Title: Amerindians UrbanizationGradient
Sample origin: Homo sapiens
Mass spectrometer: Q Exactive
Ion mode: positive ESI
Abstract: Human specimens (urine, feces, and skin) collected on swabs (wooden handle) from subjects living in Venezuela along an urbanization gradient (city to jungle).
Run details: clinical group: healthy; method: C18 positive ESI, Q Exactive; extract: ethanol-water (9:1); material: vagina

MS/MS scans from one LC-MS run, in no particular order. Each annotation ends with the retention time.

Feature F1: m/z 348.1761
m/z 60.045 I 193 C2H6NO+ / m/z 70.066 I 80 C4H8N+ / m/z 72.081 I 124 C4H10N+ / m/z 74.060 I 178 C3H8NO+ / m/z 84.044 I 106 C4H6NO+ / m/z 84.081 I 85 C5H10N+ / m/z 86.097 I 595 C5H12N+ / m/z 88.039 I 55 C3H6NO2+ / m/z 102.055 I 81 C4H8NO2+ / m/z 110.071 I 76 C5H8N3+ / m/z 120.081 I 180 C8H10N+ / m/z 126.055 I 259 C6H8NO2+ / m/z 129.066 I 112 C5H9N2O2+ / m/z 129.102 I 76 C6H13N2O+ / m/z 132.102 I 349 C6H14NO2+ / m/z 144.065 I 335 C6H10NO3+ / m/z 151.076 I 133 C9H11O2+ / m/z 153.055 I 123 C8H9O3+ / m/z 154.050 I 241 C7H8NO3+ / m/z 171.076 I 300 C7H11N2O3+ / m/z 185.081 I 288 C9H13O4+ / m/z 186.085 I 70 / m/z 189.087 I 1000 C7H13N2O4+ / m/z 197.129 I 83 C10H17N2O2+ / m/z 199.071 I 87 C8H11N2O4+ / m/z 201.124 I 55 C9H17N2O3+ / m/z 217.082 I 699 C8H13N2O5+ / m/z 243.134 I 56 C11H19N2O4+
Interpretation: Likely formula C14H25N3O7 ([M+H]+, ion C14H26N3O7+). (p = 0.96). RT = 1.0 min

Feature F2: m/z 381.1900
m/z 60.045 I 354 C2H6NO+ / m/z 70.065 I 832 C4H8N+ / m/z 72.081 I 192 C4H10N+ / m/z 74.060 I 239 C3H8NO+ / m/z 84.045 I 239 C4H6NO+ / m/z 84.081 I 228 C5H10N+ / m/z 85.029 I 161 C4H5O2+ / m/z 86.097 I 996 C5H12N+ / m/z 102.055 I 689 C4H8NO2+ / m/z 120.081 I 623 C8H10N+ / m/z 129.102 I 257 C6H13N2O+ / m/z 132.102 I 975 C6H14NO2+ / m/z 136.076 I 243 C8H10NO+ / m/z 141.102 I 282 C7H13N2O+ / m/z 166.086 I 347 C9H12NO2+ / m/z 169.097 I 140 C8H13N2O2+ / m/z 173.129 I 596 C8H17N2O2+ / m/z 183.100 I 200 / m/z 197.128 I 543 C10H17N2O2+ / m/z 201.123 I 234 C9H17N2O3+ / m/z 215.140 I 144 C10H19N2O3+ / m/z 216.098 I 139 / m/z 219.134 I 1000 C9H19N2O4+ / m/z 223.093 I 166 C7H15N2O6+ / m/z 223.111 I 100 / m/z 243.134 I 637 C11H19N2O4+ / m/z 261.145 I 583 C11H21N2O5+ / m/z 297.144 I 283 C14H21N2O5+
Interpretation: Likely formula C15H28N2O9 ([M+H]+, ion C15H29N2O9+). (p = 0.97). RT = 1.0 min

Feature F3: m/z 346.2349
m/z 70.066 I 67 C4H8N+ / m/z 72.081 I 141 C4H10N+ / m/z 74.060 I 20 / m/z 84.081 I 61 C5H10N+ / m/z 86.097 I 1000 C5H12N+ / m/z 87.100 I 29 / m/z 102.092 I 31 / m/z 116.071 I 23 / m/z 118.087 I 24 / m/z 120.066 I 33 / m/z 120.081 I 32 / m/z 125.060 I 28 / m/z 129.102 I 65 C6H13N2O+ / m/z 153.055 I 152 C8H9O3+ / m/z 154.063 I 27 / m/z 185.081 I 396 C9H13O4+ / m/z 186.124 I 23 / m/z 199.181 I 349 C11H23N2O+ / m/z 200.140 I 34 / m/z 215.140 I 66 C10H19N2O3+ / m/z 227.176 I 127 C12H23N2O2+ / m/z 233.150 I 40 C10H21N2O4+ / m/z 328.223 I 32
Interpretation: Likely formula C16H31N3O5 ([M+H]+, ion C16H32N3O5+). Class: Polypeptides. (p = 0.96). RT = 1.6 min

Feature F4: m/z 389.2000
m/z 70.066 I 155 C4H8N+ / m/z 72.081 I 324 C4H10N+ / m/z 84.045 I 551 C4H6NO+ / m/z 84.081 I 108 C5H10N+ / m/z 86.097 I 1000 C5H12N+ / m/z 101.071 I 68 C4H9N2O+ / m/z 102.055 I 327 C4H8NO2+ / m/z 129.066 I 607 C5H9N2O2+ / m/z 129.102 I 164 C6H13N2O+ / m/z 132.102 I 618 C6H14NO2+ / m/z 140.068 I 65 / m/z 143.118 I 161 C7H15N2O+ / m/z 147.076 I 71 C5H11N2O3+ / m/z 157.134 I 78 C8H17N2O+ / m/z 171.112 I 120 C8H15N2O2+ / m/z 187.071 I 89 C7H11N2O4+ / m/z 195.076 I 141 C9H11N2O3+ / m/z 197.128 I 134 C10H17N2O2+ / m/z 201.123 I 111 C9H17N2O3+ / m/z 212.103 I 217 C9H14N3O3+ / m/z 213.088 I 74 C9H13N2O4+ / m/z 219.135 I 80 C9H19N2O4+ / m/z 231.171 I 107 C11H23N2O3+ / m/z 240.098 I 461 C10H14N3O4+ / m/z 241.082 I 158 C10H13N2O5+ / m/z 243.134 I 167 C11H19N2O4+ / m/z 258.108 I 106 C10H16N3O5+ / m/z 371.193 I 95 C16H27N4O6+
Interpretation: Likely formula C16H28N4O7 ([M+H]+, ion C16H29N4O7+). (p = 0.98). RT = 1.0 min.
Candidates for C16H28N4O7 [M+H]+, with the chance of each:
Gln-Glu-Ile, CCC(C)C(NC(=O)C(CCC(=O)O)NC(=O)C(N)CCC(N)=O)C(=O)O 6%
Glu-Gln-Ile, CCC(C)C(NC(=O)C(CCC(N)=O)NC(=O)C(N)CCC(=O)O)C(=O)O 4%
something else 90%

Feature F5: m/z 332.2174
m/z 56.050 I 35 / m/z 58.066 I 26 / m/z 60.045 I 23 / m/z 70.066 I 111 C4H8N+ / m/z 72.081 I 241 C4H10N+ / m/z 74.060 I 125 C3H8NO+ / m/z 84.045 I 67 C4H6NO+ / m/z 84.081 I 92 C5H10N+ / m/z 86.097 I 369 C5H12N+ / m/z 87.100 I 28 / m/z 101.071 I 180 C4H9N2O+ / m/z 110.071 I 33 / m/z 116.071 I 30 / m/z 120.081 I 83 C8H10N+ / m/z 128.107 I 70 C7H14NO+ / m/z 129.102 I 129 C6H13N2O+ / m/z 132.102 I 49 C6H14NO2+ / m/z 137.060 I 258 C8H9O2+ / m/z 143.118 I 33 / m/z 155.118 I 25 / m/z 167.071 I 295 C9H11O3+ / m/z 173.129 I 1000 C8H17N2O2+ / m/z 174.133 I 28 / m/z 187.144 I 342 C9H19N2O2+ / m/z 200.139 I 32 / m/z 201.124 I 245 C9H17N2O3+ / m/z 215.140 I 70 C10H19N2O3+ / m/z 231.172 I 26
Interpretation: Likely formula C15H29N3O5 ([M+H]+, ion C15H30N3O5+). (p = 0.84). RT = 1.7 min.
Candidates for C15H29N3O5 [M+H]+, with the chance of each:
Thr-Val-Leu, CC(C)CC(NC(=O)C(NC(=O)C(N)C(C)O)C(C)C)C(=O)O 16%
Thr-Val-Ile, CCC(C)C(NC(=O)C(NC(=O)C(N)C(C)O)C(C)C)C(=O)O 9%
something else 75%

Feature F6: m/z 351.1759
m/z 70.065 I 785 C4H8N+ / m/z 72.045 I 95 C3H6NO+ / m/z 72.081 I 230 C4H10N+ / m/z 74.060 I 69 C3H8NO+ / m/z 84.045 I 206 C4H6NO+ / m/z 84.081 I 224 C5H10N+ / m/z 85.029 I 94 C4H5O2+ / m/z 86.097 I 904 C5H12N+ / m/z 101.071 I 175 C4H9N2O+ / m/z 120.081 I 1000 C8H10N+ / m/z 129.066 I 312 C5H9N2O2+ / m/z 129.102 I 292 C6H13N2O+ / m/z 132.102 I 632 C6H14NO2+ / m/z 136.076 I 309 C8H10NO+ / m/z 141.067 I 163 C6H9N2O2+ / m/z 143.118 I 471 C7H15N2O+ / m/z 166.086 I 696 C9H12NO2+ / m/z 167.119 I 92 C9H15N2O+ / m/z 177.103 I 290 C10H13N2O+ / m/z 185.128 I 281 C9H17N2O2+ / m/z 186.087 I 117 / m/z 189.124 I 469 C8H17N2O3+ / m/z 202.054 I 78 / m/z 203.103 I 209 C8H15N2O4+ / m/z 223.108 I 397 C11H15N2O3+ / m/z 231.134 I 619 C10H19N2O4+ / m/z 267.134 I 215 C13H19N2O4+ / m/z 351.174 I 178 C14H27N2O8+ (precursor)
Interpretation: Likely formula C14H26N2O8 ([M+H]+, ion C14H27N2O8+). (p = 0.94). RT = 0.8 min

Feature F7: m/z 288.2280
m/z 56.050 I 20 C3H6N+ / m/z 60.045 I 27 / m/z 69.070 I 21 C5H9+ / m/z 70.066 I 72 C4H8N+ / m/z 72.081 I 224 C4H10N+ / m/z 84.045 I 43 C4H6NO+ / m/z 84.081 I 1000 C5H10N+ / m/z 85.084 I 21 / m/z 86.097 I 521 C5H12N+ / m/z 87.100 I 27 / m/z 101.107 I 39 C5H13N2+ / m/z 118.086 I 60 C5H12NO2+ / m/z 120.081 I 39 / m/z 129.102 I 394 C6H13N2O+ / m/z 130.087 I 31 C6H12NO2+ / m/z 143.118 I 237 C7H15N2O+ / m/z 157.134 I 24 C8H17N2O+ / m/z 158.081 I 43 C7H12NO3+ / m/z 160.134 I 46 C8H18NO2+ / m/z 171.113 I 83 C8H15N2O2+ / m/z 175.107 I 63 C7H15N2O3+ / m/z 225.092 I 56 / m/z 253.108 I 23 / m/z 271.097 I 122 / m/z 271.202 I 68 C14H27N2O3+ / m/z 288.228 I 169 C14H30N3O3+ (precursor)
Interpretation: Level 3: related to the [M+H]+ ion of Lysyl-Isoleucine, CCC(C)C(NC(=O)C(N)CCCCN)C(=O)O, with +C2H4 (+28.0313 Da). Ion C14H30N3O3+, neutral C14H29N3O3. The link is tentative. RT = 1.6 min

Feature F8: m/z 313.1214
m/z 56.050 I 368 C3H6N+ / m/z 70.066 I 153 C4H8N+ / m/z 72.081 I 71 C4H10N+ / m/z 74.060 I 446 C3H8NO+ / m/z 84.044 I 54 C4H6NO+ / m/z 84.081 I 71 C5H10N+ / m/z 86.096 I 112 C5H12N+ / m/z 91.054 I 174 C7H7+ / m/z 110.071 I 43 / m/z 120.081 I 214 C8H10N+ / m/z 129.102 I 58 C6H13N2O+ / m/z 130.065 I 59 C9H8N+ / m/z 132.081 I 57 C9H10N+ / m/z 151.039 I 176 C8H7O3+ / m/z 156.080 I 58 C11H10N+ / m/z 166.086 I 66 C9H12NO2+ / m/z 175.087 I 525 C10H11N2O+ / m/z 184.076 I 107 C12H10NO+ / m/z 186.091 I 98 C12H12NO+ / m/z 203.118 I 259 C12H15N2O+ / m/z 215.140 I 72 C10H19N2O3+ / m/z 221.092 I 190 C11H13N2O3+ / m/z 231.113 I 123 C13H15N2O2+ / m/z 248.902 I 51 / m/z 249.123 I 1000 C13H17N2O3+ / m/z 250.126 I 52 / m/z 267.116 I 162 C13H19N2O2S+ / m/z 313.123 I 254 C14H21N2O4S+ (precursor)
Interpretation: Likely formula C14H20N2O4S ([M+H]+, ion C14H21N2O4S+). (p = 0.98). RT = 1.3 min.
Candidates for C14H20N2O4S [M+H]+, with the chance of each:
CS(=O)CCC(N)C(=O)NC(Cc1ccccc1)C(=O)O (in silico) 22%
something else 78%

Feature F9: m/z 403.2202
m/z 70.066 I 309 C4H8N+ / m/z 72.081 I 540 C4H10N+ / m/z 84.045 I 181 C4H6NO+ / m/z 84.081 I 173 C5H10N+ / m/z 86.097 I 1000 C5H12N+ / m/z 89.071 I 47 C3H9N2O+ / m/z 102.055 I 181 C4H8NO2+ / m/z 129.054 I 94 C6H9O3+ / m/z 129.103 I 185 C6H13N2O+ / m/z 132.102 I 188 C6H14NO2+ / m/z 140.068 I 188 / m/z 151.075 I 137 C9H11O2+ / m/z 155.082 I 99 C7H11N2O2+ / m/z 157.134 I 109 C8H17N2O+ / m/z 161.092 I 103 C6H13N2O3+ / m/z 173.093 I 241 C7H13N2O3+ / m/z 186.087 I 104 C7H12N3O3+ / m/z 188.071 I 93 C11H10NO2+ / m/z 197.128 I 160 C10H17N2O2+ / m/z 199.180 I 92 C11H23N2O+ / m/z 201.087 I 430 C8H13N2O4+ / m/z 203.139 I 233 C9H19N2O3+ / m/z 205.123 I 47 C13H17O2+ / m/z 215.139 I 212 C10H19N2O3+ / m/z 223.133 I 452 C13H19O3+ / m/z 229.155 I 92 C11H21N2O3+ / m/z 243.134 I 91 C11H19N2O4+ / m/z 261.054 I 125
Interpretation: Likely formula C17H30N4O7 ([M+H]+, ion C17H31N4O7+). (p = 0.91). RT = 1.1 min

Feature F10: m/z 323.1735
m/z 60.045 I 42 C2H6NO+ / m/z 70.066 I 608 C4H8N+ / m/z 72.081 I 272 C4H10N+ / m/z 74.060 I 38 / m/z 84.045 I 80 C4H6NO+ / m/z 84.081 I 144 C5H10N+ / m/z 86.097 I 373 C5H12N+ / m/z 99.044 I 29 / m/z 110.072 I 26 / m/z 113.071 I 640 C5H9N2O+ / m/z 115.087 I 324 C5H11N2O+ / m/z 116.070 I 70 C5H10NO2+ / m/z 120.081 I 1000 C8H10N+ / m/z 121.084 I 24 / m/z 129.102 I 164 C6H13N2O+ / m/z 131.082 I 34 / m/z 141.066 I 131 C6H9N2O2+ / m/z 159.077 I 44 C6H11N2O3+ / m/z 166.086 I 697 C9H12NO2+ / m/z 199.107 I 24 / m/z 215.118 I 90 C13H15N2O+ / m/z 243.113 I 412 C14H15N2O2+ / m/z 260.139 I 171 C14H18N3O2+ / m/z 270.078 I 23 / m/z 289.118 I 434 / m/z 290.119 I 25 / m/z 306.144 I 876 C15H20N3O4+ / m/z 307.147 I 28
Interpretation: Likely formula C15H22N4O4 ([M+H]+, ion C15H23N4O4+). (p = 0.96). RT = 1.2 min.
Candidates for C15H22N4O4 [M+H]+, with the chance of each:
NC(=O)NCCCC(N)C(=O)NC(Cc1ccccc1)C(=O)O (in silico) 21%
something else 79%

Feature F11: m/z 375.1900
m/z 70.066 I 500 C4H8N+ / m/z 72.081 I 374 C4H10N+ / m/z 84.045 I 267 C4H6NO+ / m/z 84.081 I 204 C5H10N+ / m/z 86.097 I 1000 C5H12N+ / m/z 87.056 I 229 C3H7N2O+ / m/z 102.055 I 350 C4H8NO2+ / m/z 118.086 I 98 C5H12NO2+ / m/z 129.066 I 119 C5H9N2O2+ / m/z 129.102 I 177 C6H13N2O+ / m/z 132.102 I 450 C6H14NO2+ / m/z 136.076 I 184 C8H10NO+ / m/z 141.066 I 142 C6H9N2O2+ / m/z 143.118 I 201 C7H15N2O+ / m/z 173.129 I 155 C8H17N2O2+ / m/z 181.061 I 251 C8H9N2O3+ / m/z 184.091 I 131 / m/z 189.124 I 206 C8H17N2O3+ / m/z 199.072 I 274 C8H11N2O4+ / m/z 213.123 I 248 C10H17N2O3+ / m/z 216.098 I 392 C8H14N3O4+ / m/z 217.083 I 250 C8H13N2O5+ / m/z 226.082 I 181 C9H12N3O4+ / m/z 233.129 I 109 C13H17N2O2+ / m/z 243.135 I 129 C11H19N2O4+ / m/z 244.093 I 272 C9H14N3O5+ / m/z 245.077 I 113 C9H13N2O6+ / m/z 261.123 I 108 C14H17N2O3+
Interpretation: Likely formula C15H26N4O7 ([M+H]+, ion C15H27N4O7+). (p = 0.96). RT = 1.1 min.
Candidates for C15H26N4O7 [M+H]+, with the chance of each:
Asn-Glu-Ile, CCC(C)C(NC(=O)C(CCC(=O)O)NC(=O)C(N)CC(N)=O)C(=O)O 9%
Asn-Glu-Leu, CC(C)CC(NC(=O)C(CCC(=O)O)NC(=O)C(N)CC(N)=O)C(=O)O 6%
something else 85%

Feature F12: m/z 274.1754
m/z 60.045 I 36 / m/z 69.070 I 28 / m/z 70.066 I 109 C4H8N+ / m/z 72.081 I 801 C4H10N+ / m/z 74.060 I 33 / m/z 84.045 I 100 C4H6NO+ / m/z 84.081 I 188 C5H10N+ / m/z 84.960 I 72 / m/z 86.097 I 844 C5H12N+ / m/z 87.100 I 55 / m/z 110.071 I 31 / m/z 115.087 I 1000 C5H11N2O+ / m/z 118.086 I 28 / m/z 120.081 I 68 C8H10N+ / m/z 129.102 I 248 C6H13N2O+ / m/z 132.102 I 575 C6H14NO2+ / m/z 143.082 I 619 C6H11N2O2+ / m/z 143.118 I 128 C7H15N2O+ / m/z 157.098 I 73 C7H13N2O2+ / m/z 157.134 I 57 C8H17N2O+ / m/z 158.081 I 149 C7H12NO3+ / m/z 175.107 I 205 C7H15N2O3+ / m/z 192.040 I 82 / m/z 203.139 I 240 C9H19N2O3+ / m/z 221.083 I 31 / m/z 232.928 I 147 / m/z 250.939 I 93 / m/z 274.176 I 27 C12H24N3O4+ (precursor)
Interpretation: Likely formula C12H23N3O4 ([M+H]+, ion C12H24N3O4+). (p = 0.98). RT = 1.0 min

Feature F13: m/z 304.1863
m/z 60.045 I 55 C2H6NO+ / m/z 62.060 I 49 C2H8NO+ / m/z 70.066 I 30 / m/z 72.081 I 255 C4H10N+ / m/z 74.060 I 39 / m/z 84.045 I 40 C4H6NO+ / m/z 84.081 I 38 / m/z 86.097 I 307 C5H12N+ / m/z 87.055 I 124 C3H7N2O+ / m/z 101.071 I 29 / m/z 102.091 I 53 C5H12NO+ / m/z 114.091 I 80 C6H12NO+ / m/z 115.050 I 55 C4H7N2O2+ / m/z 118.086 I 47 C5H12NO2+ / m/z 120.081 I 38 / m/z 127.050 I 62 C5H7N2O2+ / m/z 128.071 I 28 / m/z 129.102 I 39 / m/z 132.102 I 170 C6H14NO2+ / m/z 137.060 I 133 C8H9O2+ / m/z 143.118 I 109 C7H15N2O+ / m/z 145.097 I 111 C6H13N2O2+ / m/z 159.113 I 1000 C7H15N2O2+ / m/z 172.072 I 39 / m/z 173.092 I 64 C7H13N2O3+ / m/z 187.108 I 255 C8H15N2O3+ / m/z 189.124 I 128 C8H17N2O3+ / m/z 240.134 I 30
Interpretation: Likely formula C13H25N3O5 ([M+H]+, ion C13H26N3O5+). (p = 0.98). RT = 0.8 min.
Candidates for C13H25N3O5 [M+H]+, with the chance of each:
Ser-Val-Val, CC(C)C(NC(=O)C(NC(=O)C(N)CO)C(C)C)C(=O)O 32%
something else 68%

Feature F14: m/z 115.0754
m/z 55.055 I 34 C4H7+ / m/z 56.965 I 133 / m/z 67.055 I 22 C5H7+ / m/z 69.070 I 1000 C5H9+ / m/z 70.065 I 122 / m/z 70.074 I 33 / m/z 71.029 I 40 / m/z 72.937 I 26 / m/z 73.065 I 140 C4H9O+ / m/z 91.057 I 22 / m/z 97.065 I 76 C6H9O+ / m/z 115.075 I 81 C6H11O2+ (precursor)
Interpretation: Level 2: Gamma-Caprolactone | C6H10O2 | [M+H]+ | CCC1CCC(=O)O1. RT = 1.2 min

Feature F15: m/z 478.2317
m/z 70.066 I 454 C4H8N+ / m/z 72.081 I 100 C4H10N+ / m/z 74.060 I 27 / m/z 86.097 I 70 C5H12N+ / m/z 120.081 I 791 C8H10N+ / m/z 126.055 I 29 / m/z 129.103 I 32 / m/z 165.102 I 291 C9H13N2O+ / m/z 186.092 I 27 / m/z 188.070 I 24 / m/z 203.103 I 1000 C8H15N2O4+ / m/z 204.087 I 20 / m/z 204.106 I 22 / m/z 242.081 I 64 C14H12NO3+ / m/z 259.108 I 79 C14H15N2O3+ / m/z 276.134 I 158 C14H18N3O3+
Interpretation: Likely formula C22H31N5O7 ([M+H]+, ion C22H32N5O7+). Class: Polypeptides. (p = 0.95). RT = 0.9 min.
Candidates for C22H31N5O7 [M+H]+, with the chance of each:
NC(=O)CCC(NC(=O)C(N)Cc1ccccc1)C(=O)N1CCCC1C(=O)NC(CO)C(=O)O (in silico) 21%
something else 79%

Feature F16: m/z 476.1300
m/z 55.018 I 34 / m/z 70.065 I 105 C4H8N+ / m/z 72.081 I 124 C4H10N+ / m/z 74.006 I 34 / m/z 84.045 I 164 C4H6NO+ / m/z 84.081 I 79 C5H10N+ / m/z 86.097 I 259 C5H12N+ / m/z 87.100 I 36 / m/z 110.071 I 31 / m/z 112.039 I 161 C5H6NO2+ / m/z 129.066 I 73 C5H9N2O2+ / m/z 129.102 I 85 C6H13N2O+ / m/z 130.050 I 1000 C5H8NO3+ / m/z 131.045 I 53 C4H7N2O3+ / m/z 155.034 I 49 C7H7O4+ / m/z 168.996 I 79 C7H5O3S+ / m/z 169.049 I 36 / m/z 170.058 I 136 C8H10O4+• / m/z 171.065 I 78 C8H11O4+ / m/z 177.033 I 217 / m/z 199.180 I 36 / m/z 201.022 I 825 C8H9O4S+ / m/z 215.140 I 33 / m/z 227.037 I 49 C10H11O4S+ / m/z 231.044 I 143 / m/z 244.064 I 86 C10H14NO4S+ / m/z 347.091 I 131 C13H19N2O7S+ / m/z 401.101 I 82 C16H21N2O8S+
Interpretation: Likely formula C18H25N3O10S ([M+H]+, ion C18H26N3O10S+). (p = 0.97). RT = 1.6 min

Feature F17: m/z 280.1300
m/z 70.065 I 43 C4H8N+ / m/z 72.081 I 70 C4H10N+ / m/z 84.081 I 54 C5H10N+ / m/z 86.097 I 96 C5H12N+ / m/z 87.055 I 156 C3H7N2O+ / m/z 88.040 I 76 C3H6NO2+ / m/z 91.054 I 22 / m/z 115.050 I 106 C4H7N2O2+ / m/z 120.081 I 1000 C8H10N+ / m/z 121.084 I 27 / m/z 129.102 I 52 C6H13N2O+ / m/z 131.049 I 27 / m/z 136.062 I 156 / m/z 149.023 I 75 C8H5O3+ / m/z 149.060 I 24 / m/z 162.041 I 120 / m/z 166.086 I 717 C9H12NO2+ / m/z 167.090 I 25 / m/z 175.087 I 72 C10H11N2O+ / m/z 177.103 I 57 C10H13N2O+ / m/z 185.081 I 28 / m/z 200.071 I 93 C12H10NO2+ / m/z 221.092 I 25 / m/z 223.109 I 81 C11H15N2O3+ / m/z 235.108 I 75 C12H15N2O3+ / m/z 246.076 I 41
Interpretation: Likely formula C13H17N3O4 ([M+H]+, ion C13H18N3O4+). (p = 0.97). RT = 1.2 min.
Candidates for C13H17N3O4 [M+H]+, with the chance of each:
Gly-Gly-Phe, NCC(=O)NCC(=O)NC(Cc1ccccc1)C(=O)O 24%
something else 76%

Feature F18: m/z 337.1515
m/z 69.070 I 41 C5H9+ / m/z 70.066 I 73 C4H8N+ / m/z 72.081 I 119 C4H10N+ / m/z 74.061 I 34 / m/z 76.040 I 53 C2H6NO2+ / m/z 84.045 I 48 C4H6NO+ / m/z 84.081 I 75 C5H10N+ / m/z 86.097 I 319 C5H12N+ / m/z 87.056 I 92 C3H7N2O+ / m/z 115.050 I 165 C4H7N2O2+ / m/z 120.081 I 1000 C8H10N+ / m/z 121.084 I 34 / m/z 127.050 I 110 C5H7N2O2+ / m/z 129.103 I 98 C6H13N2O+ / m/z 133.061 I 78 C4H9N2O3+ / m/z 166.087 I 597 C9H12NO2+ / m/z 172.072 I 92 C6H10N3O3+ / m/z 177.103 I 700 C10H13N2O+ / m/z 178.106 I 31 / m/z 205.098 I 118 C11H13N2O2+ / m/z 223.108 I 322 C11H15N2O3+ / m/z 261.055 I 53 / m/z 290.114 I 35 / m/z 319.140 I 65 C15H19N4O4+
Interpretation: Likely formula C15H20N4O5 ([M+H]+, ion C15H21N4O5+). (p = 0.97). RT = 1.0 min

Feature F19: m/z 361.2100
m/z 70.066 I 216 C4H8N+ / m/z 72.081 I 309 C4H10N+ / m/z 74.060 I 417 C3H8NO+ / m/z 83.060 I 79 C4H7N2+ / m/z 84.045 I 188 C4H6NO+ / m/z 84.081 I 170 C5H10N+ / m/z 86.097 I 1000 C5H12N+ / m/z 101.071 I 54 C4H9N2O+ / m/z 119.082 I 231 C4H11N2O2+ / m/z 120.081 I 136 C8H10N+ / m/z 129.102 I 275 C6H13N2O+ / m/z 132.102 I 571 C6H14NO2+ / m/z 140.071 I 300 C7H10NO2+ / m/z 159.077 I 53 C6H11N2O3+ / m/z 161.093 I 154 C6H13N2O3+ / m/z 168.065 I 53 C8H10NO3+ / m/z 173.129 I 221 C8H17N2O2+ / m/z 181.050 I 336 C9H9O4+ / m/z 184.108 I 243 C8H14N3O2+ / m/z 185.092 I 155 C8H13N2O3+ / m/z 195.077 I 101 C9H11N2O3+ / m/z 201.123 I 54 C9H17N2O3+ / m/z 203.103 I 171 C8H15N2O4+ / m/z 212.104 I 261 C9H14N3O3+ / m/z 213.088 I 106 C9H13N2O4+ / m/z 230.115 I 186 C9H16N3O4+ / m/z 231.098 I 158 C9H15N2O5+ / m/z 343.197 I 195 C15H27N4O5+
Interpretation: Likely formula C15H28N4O6 ([M+H]+, ion C15H29N4O6+). (p = 0.97). RT = 1.0 min

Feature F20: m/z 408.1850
m/z 56.050 I 166 C3H6N+ / m/z 70.066 I 564 C4H8N+ / m/z 72.081 I 152 C4H10N+ / m/z 74.061 I 250 C3H8NO+ / m/z 84.045 I 307 C4H6NO+ / m/z 84.081 I 166 C5H10N+ / m/z 86.097 I 850 C5H12N+ / m/z 87.056 I 143 C3H7N2O+ / m/z 115.050 I 124 C4H7N2O2+ / m/z 120.081 I 1000 C8H10N+ / m/z 127.051 I 343 C5H7N2O2+ / m/z 129.102 I 373 C6H13N2O+ / m/z 132.102 I 150 C6H14NO2+ / m/z 136.076 I 265 C8H10NO+ / m/z 138.055 I 427 C7H8NO2+ / m/z 141.066 I 133 C6H9N2O2+ / m/z 155.045 I 270 C6H7N2O3+ / m/z 166.087 I 706 C9H12NO2+ / m/z 167.082 I 304 C8H11N2O2+ / m/z 172.072 I 950 C6H10N3O3+ / m/z 181.062 I 125 C8H9N2O3+ / m/z 190.053 I 147 / m/z 195.078 I 464 C9H11N2O3+ / m/z 196.060 I 163 C9H10NO4+ / m/z 198.088 I 290 C8H12N3O3+ / m/z 202.053 I 127 / m/z 243.109 I 326 C9H15N4O4+ / m/z 259.076 I 449 C16H9N3O+•
Interpretation: Likely formula C18H25N5O6 ([M+H]+, ion C18H26N5O6+). (p = 0.92). RT = 1.2 min
